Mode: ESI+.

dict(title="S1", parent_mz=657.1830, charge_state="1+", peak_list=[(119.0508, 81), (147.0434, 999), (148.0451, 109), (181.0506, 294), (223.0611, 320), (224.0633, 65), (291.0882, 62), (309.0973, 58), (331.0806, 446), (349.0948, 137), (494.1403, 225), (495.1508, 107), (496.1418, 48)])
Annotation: Likely formula C32H32O15 ([M+H]+, ion C32H33O15+). RT = 4.2 min.
Peak assignments: 147.0434: C9H7O2+ | 223.0611: C11H11O5+ | 309.0973: C15H17O7+ | 331.0806: C17H15O7+ | 494.1403: C23H26O12+• | 495.1508: C23H27O12+

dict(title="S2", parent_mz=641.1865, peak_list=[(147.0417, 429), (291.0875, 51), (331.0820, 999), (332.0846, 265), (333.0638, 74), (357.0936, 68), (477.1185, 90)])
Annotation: No confident match or formula. RT = 4.4 min

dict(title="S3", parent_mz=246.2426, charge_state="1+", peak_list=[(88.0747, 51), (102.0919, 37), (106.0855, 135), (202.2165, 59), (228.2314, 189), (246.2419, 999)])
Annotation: Composition C14H32NO2+; not identified further. RT = 5.0 min.
Peak assignments: 202.2165: C12H28NO+ | 228.2314: C14H30NO+ | 246.2419: precursor

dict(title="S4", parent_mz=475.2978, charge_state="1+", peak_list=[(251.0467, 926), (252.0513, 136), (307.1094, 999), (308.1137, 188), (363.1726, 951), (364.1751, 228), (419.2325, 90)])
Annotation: Likely formula C28H43O4P ([M+H]+, ion C28H44O4P+). RT = 8.2 min.
Peak assignments: 251.0467: C12H12O4P+ | 307.1094: C16H20O4P+ | 363.1726: C20H28O4P+ | 419.2325: C24H36O4P+
Ranked candidates for C28H43O4P [M+H]+: bis(2,4-ditert-butylphenyl) hydrogen phosphate, CC(C)(C)c1ccc(OP(=O)(O)Oc2ccc(C(C)(C)C)cc2C(C)(C)C)c(C(C)(C)C)c1, p=30% | bis(2,6-ditert-butylphenyl) hydrogen phosphate, CC(C)(C)c1cccc(C(C)(C)C)c1OP(=O)(O)Oc1c(C(C)(C)C)cccc1C(C)(C)C, p=7% | CC(C)(C)CC(C)(C)c1ccc(OP(=O)(O)Oc2ccc(C(C)(C)CC(C)(C)C)cc2)cc1, p=4% | bis(3,5-ditert-butylphenyl) hydrogen phosphate, CC(C)(C)c1cc(OP(=O)(O)Oc2cc(C(C)(C)C)cc(C(C)(C)C)c2)cc(C(C)(C)C)c1, p=3% | not listed, p=56%

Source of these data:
Source given for the study: food fermentation metagenome
Acquired on: maXis
Preparation in this study: Standard ethanol extraction; C18 reversed-phase UHPLC, Bruker maXis Impact QTOF, positive polarity LC-MS/MS.
Method: C18 RP-UHPLC, positive polarity, maXis Impact
Material: barefoot merlot
Food category: Wine_table_red
Extract: ethanol
Project: GFOP - Food - Plate18 fermentedLQ
Tags: Global FoodOmics, GFOP, food, fermented, liquid, beverage
